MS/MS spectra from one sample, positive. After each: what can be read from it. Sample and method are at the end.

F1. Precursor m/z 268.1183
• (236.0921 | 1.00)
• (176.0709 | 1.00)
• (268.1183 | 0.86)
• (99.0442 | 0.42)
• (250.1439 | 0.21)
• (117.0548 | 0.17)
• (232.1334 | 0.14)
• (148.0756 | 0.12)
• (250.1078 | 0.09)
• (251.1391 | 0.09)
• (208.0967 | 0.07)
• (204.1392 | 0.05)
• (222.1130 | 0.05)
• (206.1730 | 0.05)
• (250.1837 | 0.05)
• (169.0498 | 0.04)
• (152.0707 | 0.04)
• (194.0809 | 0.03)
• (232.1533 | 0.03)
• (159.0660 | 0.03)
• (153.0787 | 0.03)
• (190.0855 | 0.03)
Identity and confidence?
Fragment formulas: 236.0921 C12H14NO4+, 176.0709 C10H10NO2+, 117.0548 C5H9O3+, 99.0442 C5H7O2+. Likely formula C13H17NO5 ([M+H]+, ion C13H18NO5+). (p = 0.85). RT = 3.4 min

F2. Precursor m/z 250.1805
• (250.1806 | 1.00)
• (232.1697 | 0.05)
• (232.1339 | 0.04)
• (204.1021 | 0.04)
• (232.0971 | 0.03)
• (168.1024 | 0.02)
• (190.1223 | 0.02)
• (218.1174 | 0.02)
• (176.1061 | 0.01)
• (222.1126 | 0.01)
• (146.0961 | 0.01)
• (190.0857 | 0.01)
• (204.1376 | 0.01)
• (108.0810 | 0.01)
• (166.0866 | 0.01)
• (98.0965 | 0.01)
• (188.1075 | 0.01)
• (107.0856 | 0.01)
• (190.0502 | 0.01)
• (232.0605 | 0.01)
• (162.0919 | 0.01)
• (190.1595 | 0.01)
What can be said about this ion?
Main product ions: 232.1697 C15H22NO+, 168.1024 C9H14NO2+. The ion is C15H24NO2+. (p = 0.91). RT = 3.8 min

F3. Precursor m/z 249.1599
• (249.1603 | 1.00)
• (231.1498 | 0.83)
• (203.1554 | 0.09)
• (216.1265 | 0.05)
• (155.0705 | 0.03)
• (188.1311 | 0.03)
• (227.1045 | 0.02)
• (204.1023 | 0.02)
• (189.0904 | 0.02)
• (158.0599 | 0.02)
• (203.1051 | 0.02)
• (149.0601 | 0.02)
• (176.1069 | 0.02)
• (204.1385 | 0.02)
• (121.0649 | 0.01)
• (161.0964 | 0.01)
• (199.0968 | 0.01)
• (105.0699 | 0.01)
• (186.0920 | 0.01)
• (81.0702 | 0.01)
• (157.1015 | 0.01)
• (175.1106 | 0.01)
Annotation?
Fragment formulas: 231.1498 C14H19N2O+, 203.1554 C13H19N2+. The ion is C14H21N2O2+. (p = 0.97). RT = 4.1 min

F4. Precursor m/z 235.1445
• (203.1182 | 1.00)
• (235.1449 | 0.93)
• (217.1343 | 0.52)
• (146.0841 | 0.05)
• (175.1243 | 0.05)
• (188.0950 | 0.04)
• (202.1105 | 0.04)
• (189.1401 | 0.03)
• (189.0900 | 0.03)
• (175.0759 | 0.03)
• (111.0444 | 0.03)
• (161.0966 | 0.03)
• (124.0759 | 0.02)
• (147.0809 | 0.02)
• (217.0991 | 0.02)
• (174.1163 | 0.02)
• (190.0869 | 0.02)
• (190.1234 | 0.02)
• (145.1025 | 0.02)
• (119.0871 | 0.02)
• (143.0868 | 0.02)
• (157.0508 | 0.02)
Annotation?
Fragments: 217.1343 C13H17N2O+, 203.1182 C12H15N2O+, 175.1243 C11H15N2+. Likely formula C13H18N2O2 ([M+H]+, ion C13H19N2O2+). (p = 0.71). RT = 3.5 min

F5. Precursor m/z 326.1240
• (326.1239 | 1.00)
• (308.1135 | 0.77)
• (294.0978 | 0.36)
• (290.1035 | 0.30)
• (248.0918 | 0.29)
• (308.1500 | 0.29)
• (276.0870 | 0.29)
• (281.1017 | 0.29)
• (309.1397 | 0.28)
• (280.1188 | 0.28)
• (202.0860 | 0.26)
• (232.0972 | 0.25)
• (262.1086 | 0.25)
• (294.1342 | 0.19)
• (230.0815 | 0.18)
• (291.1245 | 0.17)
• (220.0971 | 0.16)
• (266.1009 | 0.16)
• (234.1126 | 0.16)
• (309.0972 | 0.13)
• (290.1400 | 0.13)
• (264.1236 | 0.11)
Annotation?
Assigned ions: 308.1135 C15H18NO6+, 294.0978 C14H16NO6+, 290.1035 C15H16NO5+. Likely formula C15H19NO7 ([M+H]+, ion C15H20NO7+). (p = 0.85). RT = 3.8 min

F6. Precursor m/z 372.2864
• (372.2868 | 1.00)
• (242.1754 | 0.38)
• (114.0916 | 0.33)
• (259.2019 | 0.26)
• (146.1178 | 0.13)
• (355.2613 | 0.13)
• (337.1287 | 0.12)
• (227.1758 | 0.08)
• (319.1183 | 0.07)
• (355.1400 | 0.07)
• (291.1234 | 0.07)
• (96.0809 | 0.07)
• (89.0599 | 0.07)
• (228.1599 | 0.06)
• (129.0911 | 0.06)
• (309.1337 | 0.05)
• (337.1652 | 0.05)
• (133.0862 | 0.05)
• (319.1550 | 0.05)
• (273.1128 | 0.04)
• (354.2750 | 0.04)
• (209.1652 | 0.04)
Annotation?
Fragments: 259.2019 C13H27N2O3+, 242.1754 C13H24NO3+, 146.1178 C7H16NO2+, 114.0916 C6H12NO+. Likely formula C19H37N3O4 ([M+H]+, ion C19H38N3O4+). (p = 0.97). RT = 4.2 min.
Chance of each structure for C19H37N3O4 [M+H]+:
  COC(=O)CCCCCNC(=O)CCCCCNC(=O)CCCCCN (in silico), p=0.16
  something else, p=0.84

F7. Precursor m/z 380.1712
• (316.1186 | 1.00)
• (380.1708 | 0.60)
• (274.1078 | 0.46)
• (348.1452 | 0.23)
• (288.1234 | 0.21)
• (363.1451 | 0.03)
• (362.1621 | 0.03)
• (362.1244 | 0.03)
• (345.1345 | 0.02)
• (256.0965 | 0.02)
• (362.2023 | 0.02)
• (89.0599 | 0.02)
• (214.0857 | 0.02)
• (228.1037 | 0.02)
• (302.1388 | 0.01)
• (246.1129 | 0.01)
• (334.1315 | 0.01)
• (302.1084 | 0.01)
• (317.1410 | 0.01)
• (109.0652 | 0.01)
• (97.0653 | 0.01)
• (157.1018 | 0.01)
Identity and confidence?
Peaks explained: 316.1186 C17H18NO5+, 274.1078 C15H16NO4+. The ion is C19H26NO7+. (p = 0.96). RT = 4.6 min

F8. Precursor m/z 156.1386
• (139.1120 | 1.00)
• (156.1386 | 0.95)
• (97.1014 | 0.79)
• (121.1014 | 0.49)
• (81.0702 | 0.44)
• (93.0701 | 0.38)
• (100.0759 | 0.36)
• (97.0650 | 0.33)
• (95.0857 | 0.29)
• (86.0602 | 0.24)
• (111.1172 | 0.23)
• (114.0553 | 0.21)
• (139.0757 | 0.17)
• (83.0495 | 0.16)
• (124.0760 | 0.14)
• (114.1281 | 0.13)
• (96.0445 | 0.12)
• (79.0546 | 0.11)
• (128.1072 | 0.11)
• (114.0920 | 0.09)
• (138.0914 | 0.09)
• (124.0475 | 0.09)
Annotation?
Fragments: 139.1120 C9H15O+, 121.1014 C9H13+, 97.1014 C7H13+, 81.0702 C6H9+. The ion is C9H18NO+. (p = 1.00). RT = 4.1 min

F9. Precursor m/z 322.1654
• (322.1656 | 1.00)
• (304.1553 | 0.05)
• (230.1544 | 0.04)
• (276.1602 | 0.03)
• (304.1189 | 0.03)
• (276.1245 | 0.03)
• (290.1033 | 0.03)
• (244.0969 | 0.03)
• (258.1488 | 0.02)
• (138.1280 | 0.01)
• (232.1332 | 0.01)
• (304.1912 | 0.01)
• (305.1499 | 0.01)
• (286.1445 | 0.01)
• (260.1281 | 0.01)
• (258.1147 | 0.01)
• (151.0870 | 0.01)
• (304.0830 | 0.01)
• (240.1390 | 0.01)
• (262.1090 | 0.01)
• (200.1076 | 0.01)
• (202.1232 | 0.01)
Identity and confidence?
Main product ions: 304.1553 C17H22NO4+, 276.1602 C16H22NO3+, 230.1544 C15H20NO+. Likely formula C17H23NO5 ([M+H]+, ion C17H24NO5+). (p = 0.88). RT = 3.3 min

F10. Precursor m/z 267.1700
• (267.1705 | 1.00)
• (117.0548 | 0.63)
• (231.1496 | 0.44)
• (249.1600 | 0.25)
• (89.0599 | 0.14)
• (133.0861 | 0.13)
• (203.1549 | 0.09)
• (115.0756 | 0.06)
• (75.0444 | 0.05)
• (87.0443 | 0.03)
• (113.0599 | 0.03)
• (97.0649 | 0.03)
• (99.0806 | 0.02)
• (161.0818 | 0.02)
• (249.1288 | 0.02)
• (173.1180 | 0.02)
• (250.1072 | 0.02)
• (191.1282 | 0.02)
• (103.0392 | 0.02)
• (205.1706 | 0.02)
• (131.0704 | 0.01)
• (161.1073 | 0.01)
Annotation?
Fragments: 249.1600 C14H21N2O2+, 231.1496 C14H19N2O+, 203.1549 C13H19N2+, 117.0548 C5H9O3+, 115.0756 C6H11O2+, 75.0444 C3H7O2+. The ion is C14H23N2O3+. (p = 0.96). RT = 3.4 min

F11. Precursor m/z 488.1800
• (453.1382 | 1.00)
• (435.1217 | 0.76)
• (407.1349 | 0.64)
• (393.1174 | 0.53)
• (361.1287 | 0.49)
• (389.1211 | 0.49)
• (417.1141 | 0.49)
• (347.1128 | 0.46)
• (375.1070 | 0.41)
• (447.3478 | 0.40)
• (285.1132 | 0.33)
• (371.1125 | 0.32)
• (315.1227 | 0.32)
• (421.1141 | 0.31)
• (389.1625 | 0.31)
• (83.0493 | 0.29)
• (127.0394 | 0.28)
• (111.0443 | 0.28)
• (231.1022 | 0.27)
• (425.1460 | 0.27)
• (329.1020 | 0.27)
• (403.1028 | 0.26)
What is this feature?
Assigned ions: 453.1382 C21H25O11+, 407.1349 C20H23O9+, 393.1174 C19H21O9+. Likely formula C21H26O12 ([M+NH4]+, ion C21H30NO12+). (p = 0.93). RT = 3.8 min

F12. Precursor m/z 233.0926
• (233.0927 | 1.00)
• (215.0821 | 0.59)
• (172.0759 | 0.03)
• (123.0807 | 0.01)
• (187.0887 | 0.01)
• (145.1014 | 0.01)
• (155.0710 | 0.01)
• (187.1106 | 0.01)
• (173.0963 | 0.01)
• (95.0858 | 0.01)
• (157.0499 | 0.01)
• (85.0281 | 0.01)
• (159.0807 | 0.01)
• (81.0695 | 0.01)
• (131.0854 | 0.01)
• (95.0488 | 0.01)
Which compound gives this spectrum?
Peaks explained: 215.0821 C12H11N2O2+, 172.0759 C11H10NO+. Likely formula C12H12N2O3 ([M+H]+, ion C12H13N2O3+). (p = 0.83). RT = 3.3 min.
Chance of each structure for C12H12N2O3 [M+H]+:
  nalidixic acid, CCn1cc(C(=O)O)c(=O)c2ccc(C)nc21, p=0.25
  COc1ccc2nc3n(c(=O)c2c1)CCC3O, p=0.07
  something else, p=0.68

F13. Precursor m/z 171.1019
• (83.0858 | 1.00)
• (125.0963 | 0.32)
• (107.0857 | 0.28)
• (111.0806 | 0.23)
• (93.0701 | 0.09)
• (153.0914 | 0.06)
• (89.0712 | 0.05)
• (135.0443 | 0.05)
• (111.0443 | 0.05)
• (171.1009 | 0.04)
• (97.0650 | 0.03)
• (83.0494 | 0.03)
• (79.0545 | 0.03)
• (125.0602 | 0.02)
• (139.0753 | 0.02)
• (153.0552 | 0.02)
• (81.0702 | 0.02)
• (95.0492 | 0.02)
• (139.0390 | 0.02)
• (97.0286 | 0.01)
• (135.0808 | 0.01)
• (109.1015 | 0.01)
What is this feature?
Fragments: 125.0963 C8H13O+, 83.0858 C6H11+. The ion is C9H15O3+. Class: Lactones. (p = 1.00). RT = 4.3 min

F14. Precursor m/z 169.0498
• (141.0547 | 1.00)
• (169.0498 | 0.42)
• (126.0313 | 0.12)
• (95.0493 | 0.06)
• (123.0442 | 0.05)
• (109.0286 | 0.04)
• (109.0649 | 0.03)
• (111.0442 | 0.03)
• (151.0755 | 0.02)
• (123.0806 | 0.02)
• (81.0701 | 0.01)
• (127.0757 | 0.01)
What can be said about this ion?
Main product ions: 141.0547 C7H9O3+, 95.0493 C6H7O+. The ion is C8H9O4+. Class: Organooxygen compounds. (p = 1.00). RT = 3.7 min

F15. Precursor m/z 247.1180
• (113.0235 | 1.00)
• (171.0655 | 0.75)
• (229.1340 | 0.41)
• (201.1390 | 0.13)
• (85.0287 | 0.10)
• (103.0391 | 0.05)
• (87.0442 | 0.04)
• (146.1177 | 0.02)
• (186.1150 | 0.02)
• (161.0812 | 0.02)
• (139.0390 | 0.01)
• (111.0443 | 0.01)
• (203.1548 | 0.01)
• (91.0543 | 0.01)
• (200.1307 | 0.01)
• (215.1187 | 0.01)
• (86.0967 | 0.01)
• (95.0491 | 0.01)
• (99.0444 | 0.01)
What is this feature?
Assigned ions: 171.0655 C8H11O4+, 113.0235 C5H5O3+, 85.0287 C4H5O2+. The ion is C11H19O6+. (p = 0.91). RT = 3.5 min

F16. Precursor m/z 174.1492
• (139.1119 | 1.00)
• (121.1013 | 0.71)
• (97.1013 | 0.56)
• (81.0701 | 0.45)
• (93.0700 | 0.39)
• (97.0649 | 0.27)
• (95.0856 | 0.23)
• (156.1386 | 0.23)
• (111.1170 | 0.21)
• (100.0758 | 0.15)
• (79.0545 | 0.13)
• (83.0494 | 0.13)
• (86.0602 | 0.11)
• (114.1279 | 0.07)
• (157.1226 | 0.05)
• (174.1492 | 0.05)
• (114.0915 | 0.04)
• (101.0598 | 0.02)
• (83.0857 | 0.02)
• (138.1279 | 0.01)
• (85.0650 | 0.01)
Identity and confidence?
Fragment formulas: 139.1119 C9H15O+, 121.1013 C9H13+, 97.1013 C7H13+, 81.0701 C6H9+. The ion is C9H20NO2+. Class: Fatty Acyls. (p = 1.00). RT = 4.1 min

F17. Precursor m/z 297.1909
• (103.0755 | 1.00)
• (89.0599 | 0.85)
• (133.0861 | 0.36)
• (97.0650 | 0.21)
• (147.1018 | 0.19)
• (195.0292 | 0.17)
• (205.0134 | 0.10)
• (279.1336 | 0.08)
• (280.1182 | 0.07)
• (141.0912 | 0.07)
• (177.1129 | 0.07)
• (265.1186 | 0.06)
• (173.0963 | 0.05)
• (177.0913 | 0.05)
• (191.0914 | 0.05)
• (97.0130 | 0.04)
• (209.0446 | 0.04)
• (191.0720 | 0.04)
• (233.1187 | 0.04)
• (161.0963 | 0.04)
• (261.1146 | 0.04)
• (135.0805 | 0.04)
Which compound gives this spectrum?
Main product ions: 133.0861 C6H13O3+, 103.0755 C5H11O2+, 89.0599 C4H9O2+. Likely formula C13H28O7 ([M+H]+, ion C13H29O7+). (p = 0.97). RT = 3.6 min.
Chance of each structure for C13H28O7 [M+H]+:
  hexaethylene glycol monomethyl ether, COCCOCCOCCOCCOCCOCCO, p=0.46
  something else, p=0.54

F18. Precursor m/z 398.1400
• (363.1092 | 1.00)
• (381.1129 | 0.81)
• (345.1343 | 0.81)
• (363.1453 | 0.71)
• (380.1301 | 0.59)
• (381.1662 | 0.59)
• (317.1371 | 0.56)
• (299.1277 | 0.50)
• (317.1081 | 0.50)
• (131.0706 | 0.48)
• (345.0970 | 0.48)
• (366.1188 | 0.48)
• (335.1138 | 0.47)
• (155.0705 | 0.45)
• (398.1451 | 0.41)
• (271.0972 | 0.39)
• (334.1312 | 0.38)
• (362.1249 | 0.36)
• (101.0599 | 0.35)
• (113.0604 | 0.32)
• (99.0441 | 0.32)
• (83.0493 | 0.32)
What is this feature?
Fragments: 381.1129 C16H19FN4O4P+, 380.1301 C16H20FN5O3P+, 317.1081 C13H19FN2O4P+, 299.1277 C12H20N4O3P+. Formula only (level 4): C16H21FN5O4P, [M+H]+. RT = 3.6 min

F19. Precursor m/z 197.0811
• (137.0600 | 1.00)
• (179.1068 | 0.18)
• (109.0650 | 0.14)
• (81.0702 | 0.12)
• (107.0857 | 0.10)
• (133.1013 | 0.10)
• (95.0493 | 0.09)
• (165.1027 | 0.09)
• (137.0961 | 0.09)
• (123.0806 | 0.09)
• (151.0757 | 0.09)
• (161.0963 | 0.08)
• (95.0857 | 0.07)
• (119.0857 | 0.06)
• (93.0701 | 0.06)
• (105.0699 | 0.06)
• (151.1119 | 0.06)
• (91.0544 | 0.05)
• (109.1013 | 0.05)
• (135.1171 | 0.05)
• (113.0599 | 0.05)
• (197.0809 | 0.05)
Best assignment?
Main product ions: 137.0600 C8H9O2+, 109.0650 C7H9O+, 81.0702 C6H9+. The ion is C10H13O4+. (p = 1.00). RT = 4.3 min

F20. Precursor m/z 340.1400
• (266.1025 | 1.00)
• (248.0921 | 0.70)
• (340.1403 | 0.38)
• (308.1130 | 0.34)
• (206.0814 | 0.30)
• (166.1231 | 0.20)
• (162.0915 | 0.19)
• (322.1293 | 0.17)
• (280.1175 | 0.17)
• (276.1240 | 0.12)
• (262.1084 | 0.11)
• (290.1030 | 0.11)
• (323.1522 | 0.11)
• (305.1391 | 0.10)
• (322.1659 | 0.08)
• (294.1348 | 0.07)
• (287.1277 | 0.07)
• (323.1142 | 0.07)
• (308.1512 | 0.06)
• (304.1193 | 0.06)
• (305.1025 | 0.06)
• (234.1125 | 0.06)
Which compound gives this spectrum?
The ion is C16H22NO7+. (p = 1.00). RT = 4.2 min

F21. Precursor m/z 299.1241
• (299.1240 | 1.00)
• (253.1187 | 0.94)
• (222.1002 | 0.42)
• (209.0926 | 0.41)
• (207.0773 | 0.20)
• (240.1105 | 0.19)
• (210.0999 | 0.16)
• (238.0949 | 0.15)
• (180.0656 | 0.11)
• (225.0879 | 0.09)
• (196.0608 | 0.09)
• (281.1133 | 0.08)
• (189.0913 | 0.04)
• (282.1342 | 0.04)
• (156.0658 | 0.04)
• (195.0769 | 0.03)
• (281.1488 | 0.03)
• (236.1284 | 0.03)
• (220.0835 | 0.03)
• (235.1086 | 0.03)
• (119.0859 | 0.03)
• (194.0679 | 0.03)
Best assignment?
Peaks explained: 253.1187 C12H17N2O4+, 209.0926 C10H13N2O3+. The ion is C13H19N2O6+. Class: Carboxylic acids and derivatives. (p = 1.00). RT = 3.5 min

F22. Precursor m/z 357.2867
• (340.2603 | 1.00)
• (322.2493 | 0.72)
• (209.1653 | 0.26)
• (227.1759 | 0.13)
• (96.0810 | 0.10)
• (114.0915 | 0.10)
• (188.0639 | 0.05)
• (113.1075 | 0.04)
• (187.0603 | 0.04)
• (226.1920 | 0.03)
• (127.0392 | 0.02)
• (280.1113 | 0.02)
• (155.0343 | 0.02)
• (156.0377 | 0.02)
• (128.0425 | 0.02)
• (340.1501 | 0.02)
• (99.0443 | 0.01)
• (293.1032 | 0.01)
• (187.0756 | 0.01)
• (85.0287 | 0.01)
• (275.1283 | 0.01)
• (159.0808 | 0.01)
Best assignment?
Fragment formulas: 340.2603 C18H34N3O3+, 322.2493 C18H32N3O2+, 227.1759 C12H23N2O2+, 209.1653 C12H21N2O+. The ion is C18H37N4O3+. (p = 0.93). RT = 3.7 min.
Chance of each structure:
  O=C1CCCCCNC(=O)CCCCCNC(=O)CCCCCN1 as [M+NH4]+, p=0.22
  NCCCCCC(=O)NCCCCCC(=O)NCCCCCC(N)=O as [M+H]+ (in silico), p=0.05
  something else, p=0.73

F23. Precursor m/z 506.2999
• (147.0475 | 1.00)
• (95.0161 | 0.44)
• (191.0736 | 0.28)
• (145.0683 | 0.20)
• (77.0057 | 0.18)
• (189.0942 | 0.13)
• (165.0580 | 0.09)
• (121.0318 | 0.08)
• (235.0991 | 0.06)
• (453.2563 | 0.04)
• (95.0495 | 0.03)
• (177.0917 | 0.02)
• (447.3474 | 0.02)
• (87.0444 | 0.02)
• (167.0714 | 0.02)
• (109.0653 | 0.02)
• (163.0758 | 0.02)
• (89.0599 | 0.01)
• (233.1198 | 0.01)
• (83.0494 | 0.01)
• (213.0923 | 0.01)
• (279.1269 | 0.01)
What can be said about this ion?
Not annotated. RT = 4.5 min

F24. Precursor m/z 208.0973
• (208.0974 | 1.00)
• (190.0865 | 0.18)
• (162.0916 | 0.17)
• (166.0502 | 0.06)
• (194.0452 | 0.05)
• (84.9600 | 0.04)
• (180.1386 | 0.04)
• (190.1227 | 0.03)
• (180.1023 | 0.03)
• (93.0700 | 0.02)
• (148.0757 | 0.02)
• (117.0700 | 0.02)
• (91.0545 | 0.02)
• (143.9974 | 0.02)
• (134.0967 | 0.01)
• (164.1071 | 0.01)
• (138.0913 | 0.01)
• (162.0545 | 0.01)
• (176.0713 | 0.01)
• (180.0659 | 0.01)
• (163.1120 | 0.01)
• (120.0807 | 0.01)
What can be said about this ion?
Main product ions: 190.0865 C11H12NO2+, 162.0916 C10H12NO+. The ion is C11H14NO3+. (p = 0.99). RT = 4.0 min

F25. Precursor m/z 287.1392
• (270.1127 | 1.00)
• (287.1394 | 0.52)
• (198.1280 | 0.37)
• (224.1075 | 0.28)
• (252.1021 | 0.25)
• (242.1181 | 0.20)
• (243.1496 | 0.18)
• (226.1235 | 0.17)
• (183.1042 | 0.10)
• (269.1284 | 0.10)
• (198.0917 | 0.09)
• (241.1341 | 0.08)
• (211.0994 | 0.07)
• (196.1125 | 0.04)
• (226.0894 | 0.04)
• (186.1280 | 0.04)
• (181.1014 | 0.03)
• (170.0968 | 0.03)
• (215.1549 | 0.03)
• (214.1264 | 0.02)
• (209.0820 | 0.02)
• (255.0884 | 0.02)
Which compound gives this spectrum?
Main product ions: 270.1127 C16H16NO3+, 224.1075 C15H14NO+, 198.1280 C14H16N+. Likely formula C16H18N2O3 ([M+H]+, ion C16H19N2O3+). (p = 0.91). RT = 4.2 min

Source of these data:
Source given for the study: environmental samples
Acquired on: Q Exactive
Sample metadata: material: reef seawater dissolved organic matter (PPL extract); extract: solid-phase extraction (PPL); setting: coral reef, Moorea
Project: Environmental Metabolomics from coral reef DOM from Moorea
